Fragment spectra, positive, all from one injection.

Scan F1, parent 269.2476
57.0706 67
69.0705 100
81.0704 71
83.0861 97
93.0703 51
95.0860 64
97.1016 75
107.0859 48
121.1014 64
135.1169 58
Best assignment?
Level 4: C17H32O2 | [M+H]+. Retention 422 s.
Annotated peaks: 135.1169 = C10H15+; 107.0859 = C8H11+; 97.1016 = C7H13+; 95.0860 = C7H11+; 93.0703 = C7H9+; 83.0861 = C6H11+; 81.0704 = C6H9+; 69.0705 = C5H9+; 57.0706 = C4H9+

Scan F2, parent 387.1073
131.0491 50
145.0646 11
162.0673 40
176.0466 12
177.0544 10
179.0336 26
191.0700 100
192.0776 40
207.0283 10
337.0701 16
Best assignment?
Tentative: Moluccanin (C20H18O8, [M+H]+), COc1cc(C2Oc3cc4oc(=O)ccc4cc3OC2CO)cc(OC)c1O, or a close isomer. Retention 169 s.
Annotated peaks: 192.0776 = C11H12O3+•; 191.0700 = C11H11O3+; 179.0336 = C9H7O4+; 177.0544 = C10H9O3+; 176.0466 = C10H8O3+•; 131.0491 = C9H7O+

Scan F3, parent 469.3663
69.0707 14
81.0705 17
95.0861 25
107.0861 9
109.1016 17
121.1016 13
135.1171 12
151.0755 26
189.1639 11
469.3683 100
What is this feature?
Best formula C31H48O3 as [M+H]+; not identified further. Retention 442 s.
Annotated peaks: 469.3683 = precursor; 189.1639 = C14H21+; 151.0755 = C9H11O2+; 135.1171 = C10H15+; 109.1016 = C8H13+; 107.0861 = C8H11+; 95.0861 = C7H11+; 81.0705 = C6H9+; 69.0707 = C5H9+

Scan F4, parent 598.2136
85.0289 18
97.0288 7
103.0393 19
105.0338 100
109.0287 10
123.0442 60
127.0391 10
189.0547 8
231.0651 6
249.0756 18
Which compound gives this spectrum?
Level 2: C27H32O14 | [M+NH4]+ | O=C(OCC1OC(Oc2ccc(O)cc2COC(=O)C2(O)C(O)CCC(O)C2O)C(O)C(O)C1O)c1ccccc1 Regioisomers cannot be ruled out by MS2. Belongs to Organic oxygen compounds / Organooxygen compounds. Retention 134 s.
Annotated peaks: 249.0756 = C13H13O5+; 231.0651 = C13H11O4+; 189.0547 = C11H9O3+; 127.0391 = C6H7O3+; 123.0442 = C7H7O2+; 109.0287 = C6H5O2+; 105.0338 = C7H5O+; 103.0393 = C4H7O3+; 97.0288 = C5H5O2+; 85.0289 = C4H5O2+

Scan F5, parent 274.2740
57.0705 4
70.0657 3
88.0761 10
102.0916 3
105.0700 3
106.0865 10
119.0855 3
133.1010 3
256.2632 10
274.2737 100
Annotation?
Formula C16H35NO2, ion [M+H]+. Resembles Lauryldiethanolamine (CCCCCCCCCCCCN(CCO)CCO) but not peak for peak; possibly an isomer. Chain isomers are possible. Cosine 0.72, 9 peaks. Retention 257 s.
Annotated peaks: 274.2737 = precursor; 256.2632 = C16H34NO+ loss of H2O; 106.0865 = C4H12NO2+; 102.0916 = C5H12NO+; 88.0761 = C4H10NO+; 70.0657 = C4H8N+; 57.0705 = C4H9+

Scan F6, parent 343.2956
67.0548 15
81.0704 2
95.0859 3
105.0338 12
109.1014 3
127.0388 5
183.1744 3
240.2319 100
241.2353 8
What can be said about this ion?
[M]+, C19H39N2O3, CCCCCCCCCCCC(=O)NCCC[N+](C)(C)CC(=O)O, Lauramidopropyl betaine [level 2] Chain, branch and double-bond positions are not determined. Class: Organic acids and derivatives / Carboxylic acids and derivatives. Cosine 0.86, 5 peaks. Retention 247 s.
Annotated peaks: 240.2319 = C15H30NO+; 109.1014 = C8H13+; 95.0859 = C7H11+; 67.0548 = C5H7+

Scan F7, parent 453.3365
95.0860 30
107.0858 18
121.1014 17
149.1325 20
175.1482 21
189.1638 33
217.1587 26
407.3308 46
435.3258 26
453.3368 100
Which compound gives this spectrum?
Unknown. Retention 396 s.

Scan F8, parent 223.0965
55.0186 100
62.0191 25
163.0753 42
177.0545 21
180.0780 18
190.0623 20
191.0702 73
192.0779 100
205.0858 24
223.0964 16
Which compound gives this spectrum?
Putatively 3,4,5-trimethoxycinnamic aldehyde (C12H14O4, [M+H]+): O(C)c1c(OC)cc(C=CC=O)cc1OC Isomers are not excluded. Retention 192 s.
Annotated peaks: 223.0964 = precursor; 205.0858 = C12H13O3+ loss of H2O; 192.0779 = C11H12O3+•; 191.0702 = C11H11O3+ loss of CH4O; 190.0623 = C11H10O3+•; 180.0780 = C10H12O3+•; 177.0545 = C10H9O3+ feruloyl acylium; 163.0753 = C10H11O2+ loss of C2H4O2; 55.0186 = C3H3O+

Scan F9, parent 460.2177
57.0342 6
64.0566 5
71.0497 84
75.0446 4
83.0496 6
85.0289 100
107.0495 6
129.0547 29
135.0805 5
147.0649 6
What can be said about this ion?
[M+NH4]+ of Lusitanicoside (C21H30O10); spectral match. C=CCc1ccc(OC2OC(COC3OC(C)C(O)C(O)C3O)C(O)C(O)C2O)cc1 Isomers are not excluded. Retention 146 s.
Annotated peaks: 147.0649 = C6H11O4+; 135.0805 = C9H11O+; 129.0547 = C6H9O3+; 85.0289 = C4H5O2+; 83.0496 = C5H7O+; 75.0446 = C3H7O2+; 71.0497 = C4H7O+; 57.0342 = C3H5O+

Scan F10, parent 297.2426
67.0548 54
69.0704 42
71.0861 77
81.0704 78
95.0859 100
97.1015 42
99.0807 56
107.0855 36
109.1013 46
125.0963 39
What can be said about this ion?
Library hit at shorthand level: FA 18:2;O | C18H32O3 | [M+H]+. Only the carbons, unsaturation and extra oxygens of the chain are known. Retention 251 s.
Annotated peaks: 125.0963 = C8H13O+; 109.1013 = C8H13+; 107.0855 = C8H11+; 99.0807 = C6H11O+; 97.1015 = C7H13+; 95.0859 = C7H11+; 81.0704 = C6H9+; 71.0861 = C5H11+; 69.0704 = C5H9+; 67.0548 = C5H7+

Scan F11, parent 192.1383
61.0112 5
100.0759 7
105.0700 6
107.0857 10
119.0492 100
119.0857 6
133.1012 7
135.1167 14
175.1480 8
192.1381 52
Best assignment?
[M+H]+ of C12H17NO. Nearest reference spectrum DEET, CCN(CC)C(=O)c1cccc(C)c1; the fit is partial, so an isomer is as likely. Class: Benzenoids / Benzene and substituted derivatives. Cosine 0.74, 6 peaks. Retention 227 s.
Annotated peaks: 192.1381 = precursor; 119.0492 = C8H7O+ loss of C4H11N; 100.0759 = C5H10NO+ loss of C7H8

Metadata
Sample origin: Euphorbiaceae
Mass spectrometer: Q-Exactive Plus
Preparation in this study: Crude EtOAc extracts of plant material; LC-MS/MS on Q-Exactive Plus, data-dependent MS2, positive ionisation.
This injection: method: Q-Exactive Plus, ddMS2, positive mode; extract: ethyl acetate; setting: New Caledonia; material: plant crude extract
Project: New Caledonian Euphorbiaceae part2
Repository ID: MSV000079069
